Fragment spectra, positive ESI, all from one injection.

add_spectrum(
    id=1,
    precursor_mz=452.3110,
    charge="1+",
    peakList=[(83.0608, 1, "C4H7N2+"), (95.0606, 2, "C5H7N2+"), (110.0714, 16, "C5H8N3+"), (112.0870, 4, "C5H10N3+"), (128.0179, 1), (156.0765, 24, "C6H10N3O2+"), (201.1634, 1, "C15H21+"), (283.2419, 2, "C21H31+ (loss of C3H11N3O5)"), (325.2514, 1), (406.3056, 23, "C23H40N3O3+ (loss of CH2O2)"), (407.2910, 1, "C23H39N2O4+ (loss of CH3NO)"), (408.3214, 5, "C23H42N3O3+ (loss of CO2)"), (434.3003, 1, "C24H40N3O4+ (loss of H2O)"), (452.3115, 100, "C24H42N3O5+ (precursor)")]
)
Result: C24H42N3O5+; most likely C24H41N3O5 as [M+H]+. No structure assigned. Class: Carboxylic acids and derivatives. Retention 10.2 min.
Candidates for C24H41N3O5 [M+H]+, with the chance of each: O=C(O)CCCCCCCCCCCCCCCCC(=O)NC(Cc1cnc[nH]1)C(=O)O (in silico), p=0.12; O=C(CCCCCCCC1OC1CCCCCCCCO)NC(Cc1cnc[nH]1)C(=O)O (in silico), p=0.04; something else, p=0.84

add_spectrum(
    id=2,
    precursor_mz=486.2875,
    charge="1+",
    peakList=[(121.1011, 16, "C9H13+"), (126.0218, 79, "C2H8NO3S+"), (135.1166, 17, "C10H15+"), (147.1165, 18, "C11H15+"), (149.1322, 17, "C11H17+"), (161.1321, 27, "C12H17+"), (175.1478, 28, "C13H19+"), (201.1634, 45, "C15H21+"), (215.1786, 15, "C16H23+"), (283.2413, 83, "C21H31+"), (288.1256, 17, "C13H22NO4S+ (loss of C12H22O2)"), (307.2412, 60, "C23H31+ (loss of C2H13NO6S)"), (325.2518, 100, "C23H33O+ (loss of C2H11NO5S)"), (450.2663, 60, "C25H40NO4S+ (loss of 2 H2O)")]
)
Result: Level 2: C25H43NO6S | [M+H]+ | CC(CC(=O)NCCS(=O)(=O)O)C1CCC2C3C(O)CC4CC(O)CCC4(C)C3CCC12C. Retention 10.2 min.

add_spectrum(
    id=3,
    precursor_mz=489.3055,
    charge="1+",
    peakList=[(70.0658, 5, "C4H8N+"), (86.0968, 77, "C5H12N+"), (116.0707, 43, "C5H10NO2+"), (120.0807, 22, "C8H10N+"), (128.0177, 4), (159.0765, 3), (202.1673, 3), (229.1546, 21, "C11H21N2O3+"), (233.1645, 100, "C14H21N2O+"), (261.1594, 48, "C15H21N2O2+"), (284.2450, 7), (308.2445, 6), (326.2557, 6), (453.2678, 4)]
)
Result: C26H41N4O5+; most likely C26H40N4O5 as [M+H]+. No structure assigned. Class: Polypeptides. Retention 10.2 min.
Candidates for C26H40N4O5 [M+H]+, with the chance of each: CCC(C)C(N)C(=O)NC(Cc1ccccc1)C(=O)NC(C(=O)N1CCCC1C(=O)O)C(C)CC (in silico), p=0.09; CCC(C)C(N)C(=O)NC(Cc1ccccc1)C(=O)NC(CC(C)C)C(=O)N1CCCC1C(=O)O (in silico), p=0.03; CCC(C)C(NC(=O)C(Cc1ccccc1)NC(=O)C(N)CC(C)C)C(=O)N1CCCC1C(=O)O (in silico), p=0.03; something else, p=0.85

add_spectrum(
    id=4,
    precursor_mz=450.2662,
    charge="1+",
    peakList=[(95.0857, 15, "C7H11+"), (121.1011, 20, "C9H13+"), (126.0219, 72, "C2H8NO3S+"), (135.1166, 23, "C10H15+"), (147.1165, 24, "C11H15+"), (149.1322, 19, "C11H17+"), (161.1322, 27, "C12H17+"), (175.1478, 30, "C13H19+"), (201.1635, 71, "C15H21+"), (215.1787, 24, "C16H23+"), (283.2414, 100, "C21H31+ (loss of C4H9NO4S)"), (307.2413, 39, "C23H31+ (loss of C2H9NO4S)"), (325.2519, 89, "C23H33O+ (loss of C2H7NO3S)"), (450.2662, 54, "C25H40NO4S+ (precursor)")]
)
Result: The ion is C25H40NO4S+. Class: Steroids and steroid derivatives. Co-elutes with scan 2, which gives this ion as a fragment: possibly formed in the source. Retention 10.2 min.

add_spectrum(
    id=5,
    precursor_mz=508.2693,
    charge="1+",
    peakList=[(148.0036, 100), (347.2323, 1), (382.2698, 1), (472.2484, 41), (473.2504, 2), (490.2585, 10, "C25H41NNaO5S+ (loss of H2O)"), (508.2657, 2, "C25H43NNaO6S+ (precursor)")]
)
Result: C25H43NNaO6S+; most likely C25H43NO6S as [M+Na]+. No structure assigned. Class: Steroids and steroid derivatives. Retention 10.2 min.
Candidates for C25H43NO6S [M+Na]+, with the chance of each: CC(CC(=O)NCCS(=O)(=O)O)C1CCC2C3CCC4CC(O)CCC4(C)C3CC(O)C12C (in silico), p=0.06; CC(CC(=O)NCCS(=O)(=O)O)C1CCC2C1C(C)CC1C2C(O)CC2CC(O)CCC21C, p=0.06; CC(CC(=O)NCCS(=O)(=O)O)C1CCC2C3C(O)CC4CC(O)CCC4(C)C3CCC12C, p=0.05; something else, p=0.83

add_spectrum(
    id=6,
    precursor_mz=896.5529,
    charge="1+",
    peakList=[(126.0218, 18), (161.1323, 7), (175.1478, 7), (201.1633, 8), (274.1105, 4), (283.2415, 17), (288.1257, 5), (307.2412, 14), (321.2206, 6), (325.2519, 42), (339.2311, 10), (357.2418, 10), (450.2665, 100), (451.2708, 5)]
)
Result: No annotation. Retention 10.2 min.

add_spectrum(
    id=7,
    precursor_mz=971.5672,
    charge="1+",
    peakList=[(126.0219, 19, "C2H8NO3S+"), (147.1165, 4, "C11H15+"), (149.1323, 3), (161.1321, 7, "C12H17+"), (175.1478, 7, "C13H19+"), (201.1634, 11, "C15H21+"), (274.1101, 5), (283.2413, 21, "C21H31+"), (288.1259, 6, "C13H22NO4S+"), (300.1257, 5), (307.2413, 15), (325.2519, 46, "C23H33O+"), (450.2664, 100), (451.2693, 3)]
)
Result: The ion is C50H87N2O12S2+. Class: Steroids and steroid derivatives. Retention 10.2 min.
Candidates for C25H43NO6S [2M+H]+, with the chance of each: CC(CC(=O)NCCS(=O)(=O)O)C1CCC2C3C(O)CC4CC(O)CCC4(C)C3CCC12C, p=0.30; CC(CC(=O)NCCS(=O)(=O)O)C1CCC2C1C(C)CC1C2C(O)CC2CC(O)CCC21C, p=0.09; something else, p=0.61

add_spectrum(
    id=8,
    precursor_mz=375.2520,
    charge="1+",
    peakList=[(95.0859, 15, "C7H11+"), (159.1167, 12, "C12H15+"), (171.1166, 12, "C13H15+"), (211.1476, 29, "C16H19+ (loss of C7H16O4)"), (252.1870, 18, "C19H24+•"), (257.1532, 12, "C17H21O2+ (loss of C6H14O2)"), (270.1972, 22, "C19H26O+•"), (279.2105, 15, "C21H27+ (loss of C2H8O4)"), (297.2204, 12, "C21H29O+ (loss of C2H6O3)"), (303.2101, 16, "C23H27+ (loss of H8O4)"), (311.2363, 13, "C22H31O+ (loss of CH2O2 + H2O)"), (321.2206, 74, "C23H29O+ (loss of 3 H2O)"), (339.2312, 100, "C23H31O2+ (loss of 2 H2O)"), (357.2416, 43, "C23H33O3+ (loss of H2O)")]
)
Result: The ion is C23H35O4+. Class: Steroids and steroid derivatives. Retention 10.2 min.
Candidates, with the chance of each: CC(CC(=O)O)C1CCC2C3C(=O)CC4CC(O)CCC4(C)C3CC(O)C12C as [M+H-H2O]+, p=0.22; CC12CCC(O)CC1CCC1C2CC(O)C2(C)C(C3=CC(=O)OC3)CCC12 as [M+H]+, p=0.07; Digitoxigenin, CC12CCC(O)CC1CCC1C2CCC2(C)C(C3=CC(=O)OC3)CCC12O as [M+H]+, p=0.04; CC12CCC(O)CC1CC(=O)C1C2CC(O)C2(C)C(CCCC(=O)O)CCC12 as [M+H-H2O]+, p=0.03; something else, p=0.64

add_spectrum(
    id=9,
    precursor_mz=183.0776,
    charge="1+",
    peakList=[(72.9376, 1), (98.9844, 100, "H4O4P+ (loss of C6H12)"), (113.9637, 4), (116.9948, 3), (127.0154, 67, "C2H8O4P+ (loss of C4H8)"), (131.9741, 2), (141.9585, 1), (155.0465, 27, "C4H12O4P+ (loss of C2H4)"), (159.9690, 2), (183.0780, 4, "C6H16O4P+ (precursor)")]
)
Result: Triethyl phosphate, CCOP(=O)(OCC)OCC; C6H15O4P, [M+H]+. No standard was run. Class: Organic phosphoric acids and derivatives. Retention 10.2 min.
Candidates for C6H15O4P [M+H]+, with the chance of each: Triethyl phosphate, CCOP(=O)(OCC)OCC, p=0.98; something else, p=0.02

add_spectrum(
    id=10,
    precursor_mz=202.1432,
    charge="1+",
    peakList=[(69.0705, 1), (71.0497, 15, "C4H7O+ (loss of C6H13NO2)"), (86.0968, 100, "C5H12N+ (loss of C5H8O3)"), (87.1000, 1), (132.1018, 46, "C6H14NO2+ (loss of C4H6O)"), (156.1381, 14, "C9H18NO+ (loss of CH2O2)"), (184.1328, 1)]
)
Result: C10H20NO3+; most likely C10H19NO3 as [M+H]+. No structure assigned. Class: Carboxylic acids and derivatives. Retention 10.2 min.

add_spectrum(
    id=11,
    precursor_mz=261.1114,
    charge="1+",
    peakList=[(85.0652, 15, "C5H9O+ (loss of C10H8O3)"), (95.0494, 11, "C6H7O+ (loss of C9H10O3)"), (113.0598, 100, "C6H9O2+ (loss of C9H8O2)"), (166.0774, 18, "C13H10+•"), (173.0597, 16, "C11H9O2+ (loss of C4H8O2)"), (175.0387, 48, "C10H7O3+ (loss of C5H10O)"), (177.0544, 19, "C10H9O3+ (loss of C5H8O)"), (181.1010, 26, "C14H13+ (loss of CH4O4)"), (199.1115, 39, "C14H15O+ (loss of CH2O3)"), (205.0493, 27, "C11H9O4+ (loss of C4H8)"), (215.1063, 16, "C14H15O2+ (loss of CH2O2)"), (225.0905, 20, "C15H13O2+ (loss of 2 H2O)"), (243.1011, 83, "C15H15O3+ (loss of H2O)"), (261.1116, 51, "C15H17O4+ (precursor)")]
)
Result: The ion is C15H17O4+. Retention 10.2 min.

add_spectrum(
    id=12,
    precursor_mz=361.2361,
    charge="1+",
    peakList=[(81.0703, 19, "C6H9+"), (147.1167, 31, "C11H15+"), (159.1167, 63, "C12H15+"), (161.1324, 23, "C12H17+"), (173.1322, 30, "C13H17+ (loss of C9H16O4)"), (251.1789, 24, "C19H23+ (loss of C3H10O4)"), (254.2018, 35), (255.2102, 57, "C19H27+ (loss of C3H6O4)"), (279.2103, 30, "C21H27+ (loss of CH6O4)"), (297.2207, 59, "C21H29O+ (loss of CH2O2 + H2O)"), (307.2056, 27, "C22H27O+ (loss of 3 H2O)"), (325.2153, 100, "C22H29O2+ (loss of 2 H2O)"), (343.2252, 71), (361.2377, 26, "C22H33O4+ (precursor)")]
)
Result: The ion is C22H33O4+. Retention 10.3 min.

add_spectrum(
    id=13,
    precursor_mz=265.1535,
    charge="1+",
    peakList=[(67.0548, 4), (69.0705, 5, "C5H9+ (loss of C9H12N2O3)"), (72.0813, 4), (81.0703, 5, "C6H9+ (loss of C8H12N2O3)"), (83.0859, 4), (89.1077, 5, "C4H13N2+ (loss of C10H8O3)"), (95.0858, 7, "C7H11+ (loss of C7H10N2O3)"), (97.1016, 4), (109.1014, 4, "C8H13+ (loss of C6H8N2O3)"), (145.0283, 4), (175.0752, 11, "C11H11O2+ (loss of C3H10N2O)"), (177.0544, 100, "C10H9O3+ feruloyl acylium"), (248.1283, 7, "C14H18NO3+ (loss of NH3)"), (265.1564, 11, "C14H21N2O3+ (precursor)")]
)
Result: Feruloylputrescine, COc1cc(C=CC(=O)NCCCCN)ccc1O; C14H20N2O3, [M+H]+. No standard was run. Class: Cinnamic acids and derivatives. Retention 10.3 min.
Candidates for C14H20N2O3 [M+H]+, with the chance of each: Feruloylputrescine, COc1cc(C=CC(=O)NCCCCN)ccc1O, p=0.90; something else, p=0.10

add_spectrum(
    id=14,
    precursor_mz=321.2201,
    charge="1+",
    peakList=[(81.0703, 3, "C6H9+"), (95.0858, 4, "C7H11+"), (109.1013, 3, "C8H13+"), (157.1010, 3, "C12H13+ (loss of C11H16O)"), (197.1323, 12, "C15H17+ (loss of C8H12O)"), (213.1272, 4, "C15H17O+ (loss of C8H12)"), (227.1427, 4, "C16H19O+ (loss of C7H10)"), (239.1425, 7, "C17H19O+ (loss of C6H10)"), (261.1632, 3, "C20H21+ (loss of C3H8O)"), (265.1583, 5, "C19H21O+ (loss of C4H8)"), (277.1947, 4, "C21H25+ (loss of C2H4O)"), (279.1740, 3, "C20H23O+ (loss of C3H6)"), (303.2099, 12, "C23H27+ (loss of H2O)"), (321.2206, 100, "C23H29O+ (precursor)")]
)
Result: Ion formula probably C23H29O+. Possibly formed in the source. Retention 10.3 min.

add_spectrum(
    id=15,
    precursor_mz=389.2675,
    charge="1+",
    peakList=[(145.1008, 19, "C11H13+"), (147.1166, 21, "C11H15+"), (159.1165, 26, "C12H15+"), (169.0861, 19, "C9H13O3+"), (171.1163, 20, "C13H15+"), (173.1320, 18, "C13H17+"), (179.1063, 24, "C11H15O2+"), (251.1791, 28), (253.1950, 19, "C19H25+ (loss of C5H12O4)"), (255.2104, 19, "C19H27+ (loss of C5H10O4)"), (335.2362, 42, "C24H31O+ (loss of 3 H2O)"), (353.2469, 100, "C24H33O2+ (loss of 2 H2O)"), (371.2585, 52, "C24H35O3+ (loss of H2O)"), (389.2694, 48, "C24H37O4+ (precursor)")]
)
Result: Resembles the [M+H-H2O]+ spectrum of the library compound (CC(C(O)CC(=O)O)C1CCC2C3C(O)CC4CC(O)CCC4(C)C3CCC12C, m/z 391.2843); the precursor differs by -H2. That gives C24H37O4+. The link is tentative. Retention 10.3 min.

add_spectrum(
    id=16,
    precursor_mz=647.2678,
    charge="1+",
    peakList=[(167.0701, 100, "C9H11O3+"), (173.0600, 6, "C11H9O2+"), (181.0854, 12, "C10H13O3+"), (193.0858, 20, "C11H13O3+"), (205.0854, 5, "C12H13O3+"), (209.0805, 6, "C11H13O4+"), (219.1011, 6, "C13H15O3+"), (223.0960, 14, "C12H15O4+"), (249.1119, 14, "C14H17O4+"), (311.1276, 6, "C19H19O4+"), (343.1533, 13, "C20H23O5+"), (353.1385, 7, "C21H21O5+"), (361.1638, 23, "C20H25O6+"), (371.1491, 6, "C21H23O6+")]
)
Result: C33H43O13+; most likely C33H42O13 as [M+H]+. No structure assigned. Retention 10.3 min.

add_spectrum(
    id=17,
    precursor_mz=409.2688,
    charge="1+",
    peakList=[(84.0812, 12, "C5H10N+"), (130.0863, 9, "C6H12NO2+"), (223.1441, 12, "C12H19N2O2+ (loss of C10H18O3)"), (230.1899, 15, "C16H24N+ (loss of C6H13NO5)"), (265.1546, 10, "C14H21N2O3+ (loss of C8H16O2)"), (279.1700, 21, "C15H23N2O3+ (loss of C7H14O2)"), (293.2216, 14, "C17H29N2O2+ (loss of C5H8O3)"), (335.2324, 15, "C19H31N2O3+ (loss of C3H6O2)"), (349.2480, 12, "C20H33N2O3+ (loss of C2H4O2)"), (353.2428, 78, "C19H33N2O4+ (loss of C3H4O)"), (364.2475, 10, "C21H34NO4+ (loss of CH3NO)"), (373.2460, 10), (391.2573, 15), (409.2690, 100, "C22H37N2O5+ (precursor)")]
)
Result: C22H37N2O5+; most likely C22H36N2O5 as [M+H]+. No structure assigned. Retention 10.3 min.

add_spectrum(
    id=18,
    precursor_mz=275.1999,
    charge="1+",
    peakList=[(81.0703, 9, "C6H9+ (loss of C12H18O2)"), (95.0858, 52, "C7H11+ (loss of C11H16O2)"), (107.0858, 25, "C8H11+ (loss of C10H16O2)"), (109.1013, 17, "C8H13+ (loss of C10H14O2)"), (119.0854, 16, "C9H11+ (loss of C9H16O2)"), (121.1012, 17, "C9H13+ (loss of C9H14O2)"), (133.1011, 17, "C10H13+ (loss of C8H14O2)"), (147.1165, 18, "C11H15+ (loss of C7H12O2)"), (179.1065, 21, "C11H15O2+ (loss of C7H12)"), (181.1224, 11, "C11H17O2+ (loss of C7H10)"), (215.1792, 68, "C16H23+ (loss of C2H4O2)"), (239.1791, 12, "C18H23+ (loss of 2 H2O)"), (257.1895, 29, "C18H25O+ (loss of H2O)"), (275.2002, 100, "C18H27O2+ (precursor)")]
)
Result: The ion is C18H27O2+. Retention 10.3 min.

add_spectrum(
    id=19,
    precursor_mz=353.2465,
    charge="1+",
    peakList=[(81.0703, 9, "C6H9+"), (107.0858, 7, "C8H11+"), (109.1013, 7, "C8H13+"), (157.1008, 13, "C12H13+ (loss of C12H20O2)"), (159.1166, 8, "C12H15+ (loss of C12H18O2)"), (211.1478, 15, "C16H19+ (loss of C8H14O2)"), (252.1867, 19, "C19H24+•"), (253.1944, 7, "C19H25+ (loss of C5H8O2)"), (283.2057, 8, "C20H27O+ (loss of C4H6O)"), (293.2258, 7, "C22H29+ (loss of C2H4O2)"), (317.2260, 8, "C24H29+ (loss of 2 H2O)"), (323.2368, 8, "C23H31O+ (loss of CH2O)"), (335.2361, 35, "C24H31O+ (loss of H2O)"), (353.2482, 100, "C24H33O2+ (precursor)")]
)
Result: The ion is C24H33O2+. Retention 10.3 min.

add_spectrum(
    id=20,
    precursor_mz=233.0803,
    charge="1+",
    peakList=[(129.0698, 21, "C10H9+ (loss of C3H4O4)"), (131.0853, 9, "C10H11+ (loss of C3H2O4)"), (157.0646, 24, "C11H9O+ (loss of C2H4O3)"), (158.0725, 7), (173.1326, 7), (174.0673, 55, "C11H10O2+•"), (175.0753, 26, "C11H11O2+ (loss of C2H2O2)"), (187.0750, 45, "C12H11O2+ (loss of CH2O2)"), (187.1479, 7), (189.0908, 100, "C12H13O2+ (loss of CO2)"), (203.0697, 8, "C12H11O3+ (loss of CH2O)"), (205.0496, 6, "C11H9O4+ (loss of C2H4)"), (215.0697, 38, "C13H11O3+ (loss of H2O)"), (233.0803, 84, "C13H13O4+ (precursor)")]
)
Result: The ion is C13H13O4+. Retention 10.3 min.

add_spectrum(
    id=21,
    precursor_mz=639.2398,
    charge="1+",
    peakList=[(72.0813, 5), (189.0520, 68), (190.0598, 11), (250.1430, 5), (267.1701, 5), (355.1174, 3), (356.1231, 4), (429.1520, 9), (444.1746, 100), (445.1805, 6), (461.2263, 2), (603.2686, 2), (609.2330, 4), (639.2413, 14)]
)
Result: Unknown. Retention 10.3 min.

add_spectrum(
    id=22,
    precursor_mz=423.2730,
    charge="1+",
    peakList=[(95.0858, 32, "C7H11+"), (147.1167, 26, "C11H15+"), (159.1166, 28, "C12H15+"), (169.0858, 76, "C9H13O3+"), (269.1896, 28), (281.2255, 27, "C21H29+ (loss of C3H10O6)"), (299.2366, 30, "C21H31O+ (loss of C3H8O5)"), (309.2202, 32), (323.2361, 27, "C23H31O+ (loss of CH8O5)"), (327.2307, 28), (333.2206, 38, "C24H29O+ (loss of H10O5)"), (351.2311, 100, "C24H31O2+ (loss of H8O4)"), (369.2419, 84, "C24H33O3+ (loss of 3 H2O)"), (387.2528, 34, "C24H35O4+ (loss of 2 H2O)")]
)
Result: C24H39O6+; most likely C24H38O6 as [M+H]+. No structure assigned. Retention 10.3 min.

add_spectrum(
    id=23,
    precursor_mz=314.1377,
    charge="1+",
    peakList=[(81.0702, 2), (95.0858, 1), (121.0648, 24, "C8H9O+ (loss of C10H11NO3)"), (145.0282, 11, "C9H5O2+ (loss of C9H15NO2)"), (159.1167, 1), (161.1329, 1), (177.0544, 100, "C10H9O3+ (loss of C8H11NO)"), (178.0570, 2), (194.0815, 2), (253.1944, 1), (254.1989, 1), (314.1380, 8, "C18H20NO4+ (precursor)")]
)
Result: The ion is C18H20NO4+. Class: Phenols. Retention 10.4 min.

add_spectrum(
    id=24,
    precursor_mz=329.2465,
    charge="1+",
    peakList=[(95.0858, 26, "C7H11+"), (109.1013, 34, "C8H13+"), (121.1012, 24, "C9H13+"), (135.1167, 35, "C10H15+ (loss of C12H18O2)"), (147.1165, 38, "C11H15+ (loss of C11H18O2)"), (159.1165, 34, "C12H15+ (loss of C10H18O2)"), (161.1323, 37, "C12H17+ (loss of C10H16O2)"), (253.1944, 60, "C19H25+ (loss of C3H8O2)"), (271.2050, 50, "C19H27O+ (loss of C3H6O)"), (283.2414, 100, "C21H31+ (loss of CH2O2)"), (293.2265, 70, "C22H29+ (loss of 2 H2O)"), (301.2520, 27, "C21H33O+ (loss of CO)"), (311.2362, 74, "C22H31O+ (loss of H2O)"), (329.2473, 60, "C22H33O2+ (precursor)")]
)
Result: The ion is C22H33O2+. Retention 10.4 min.

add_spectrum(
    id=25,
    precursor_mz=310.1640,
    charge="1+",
    peakList=[(57.0342, 2), (81.0703, 3), (86.0968, 100, "C5H12N+"), (93.0701, 2), (99.0808, 5, "C6H11O+"), (107.0856, 2), (121.1011, 2), (125.0961, 2), (132.1018, 60, "C6H14NO2+ (loss of C10H10O3)"), (137.0595, 87, "C8H9O2+ (loss of C8H15NO3)"), (179.0700, 9, "C10H11O3+ (loss of C6H13NO2)"), (264.1586, 3), (292.1964, 2), (293.1482, 2)]
)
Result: The ion is C16H24NO5+. Class: Carboxylic acids and derivatives. Retention 10.4 min.

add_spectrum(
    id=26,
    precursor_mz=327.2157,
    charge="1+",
    peakList=[(57.0343, 17, "C3H5O+"), (81.0704, 30, "C6H9+"), (93.0702, 19, "C7H9+"), (95.0858, 20, "C7H11+"), (97.0650, 17, "C6H9O+"), (109.0651, 19, "C7H9O+"), (123.0804, 45, "C8H11O+"), (125.0962, 21, "C8H13O+"), (131.0856, 17, "C10H11+ (loss of C8H20O5)"), (145.1010, 23, "C11H13+ (loss of C7H18O5)"), (149.0959, 33, "C10H13O+ (loss of C8H18O4)"), (273.1843, 36, "C18H25O2+ (loss of 3 H2O)"), (291.1949, 100, "C18H27O3+ (loss of 2 H2O)"), (327.2149, 46, "C18H31O5+ (precursor)")]
)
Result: C18H31O5+; most likely C18H30O5 as [M+H]+. No structure assigned. Retention 10.4 min.

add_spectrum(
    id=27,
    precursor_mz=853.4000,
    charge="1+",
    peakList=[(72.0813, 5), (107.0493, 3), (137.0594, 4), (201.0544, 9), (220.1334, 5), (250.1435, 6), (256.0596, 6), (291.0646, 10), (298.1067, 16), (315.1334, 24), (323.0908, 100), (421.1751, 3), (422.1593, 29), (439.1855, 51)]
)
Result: Unassigned. Retention 10.4 min.

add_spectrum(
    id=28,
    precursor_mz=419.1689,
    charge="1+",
    peakList=[(55.0186, 48, "C3H3O+"), (95.0857, 17, "C7H11+"), (132.0656, 27), (167.0701, 100, "C9H11O3+"), (177.0544, 85, "C10H9O3+"), (181.0493, 99, "C9H9O4+"), (191.0700, 34, "C11H11O3+"), (205.0853, 20, "C12H13O3+"), (209.0805, 71, "C11H13O4+"), (219.1009, 18, "C13H15O3+"), (249.1121, 49, "C14H17O4+ (loss of C8H10O4)"), (341.2470, 25), (383.2208, 23), (401.2303, 21)]
)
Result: The ion is C22H27O8+. Retention 10.4 min.
Candidates, with the chance of each: syringaresinol, COc1cc(C2OCC3C(c4cc(OC)c(O)c(OC)c4)OCC23)cc(OC)c1O as [M+H]+, p=0.15; COc1cc(C2OC(c3cc(OC)c(O)c(OC)c3)C(CO)C2CO)cc(OC)c1O as [M+H-H2O]+, p=0.05; something else, p=0.80

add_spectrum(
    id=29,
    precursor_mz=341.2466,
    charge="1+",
    peakList=[(81.0703, 32, "C6H9+"), (105.0700, 15, "C8H9+"), (107.0857, 15, "C8H11+"), (121.1012, 16, "C9H13+"), (133.1010, 19, "C10H13+"), (145.1010, 33, "C11H13+ (loss of C12H20O2)"), (147.1166, 21, "C11H15+ (loss of C12H18O2)"), (159.1165, 55, "C12H15+ (loss of C11H18O2)"), (161.1322, 29, "C12H17+ (loss of C11H16O2)"), (173.1323, 19, "C13H17+ (loss of C10H16O2)"), (199.1479, 22, "C15H19+ (loss of C8H14O2)"), (213.1633, 13, "C16H21+ (loss of C7H12O2)"), (281.2257, 16, "C21H29+ (loss of C2H4O2)"), (341.2468, 100, "C23H33O2+ (precursor)")]
)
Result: The ion is C23H33O2+. Possibly formed in the source. Retention 10.4 min.

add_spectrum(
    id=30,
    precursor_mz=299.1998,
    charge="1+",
    peakList=[(81.0703, 13, "C6H9+"), (95.0859, 18, "C7H11+"), (119.0856, 71, "C9H11+ (loss of C11H16O2)"), (133.1010, 26, "C10H13+ (loss of C10H14O2)"), (145.1010, 15, "C11H13+ (loss of C9H14O2)"), (157.1010, 32, "C12H13+ (loss of C8H14O2)"), (159.1166, 16, "C12H15+ (loss of C8H12O2)"), (171.1167, 100, "C13H15+ (loss of C7H12O2)"), (173.1322, 14, "C13H17+ (loss of C7H10O2)"), (185.1324, 18, "C14H17+ (loss of C6H10O2)"), (217.1164, 16), (239.1790, 24, "C18H23+ (loss of C2H4O2)"), (263.1795, 11, "C20H23+ (loss of 2 H2O)"), (299.2008, 97, "C20H27O2+ (precursor)")]
)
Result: The ion is C20H27O2+. Retention 10.4 min.

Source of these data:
Sample origin: Mus musculus
Study design: Study of the effect of hyperoside (hyperin) on lipid metabolism in high-fat diet fed mice, using a multi-omics strategy including metabolomics, transcriptomics and gut flora analysis.
Treatment: high-fat diet
Title: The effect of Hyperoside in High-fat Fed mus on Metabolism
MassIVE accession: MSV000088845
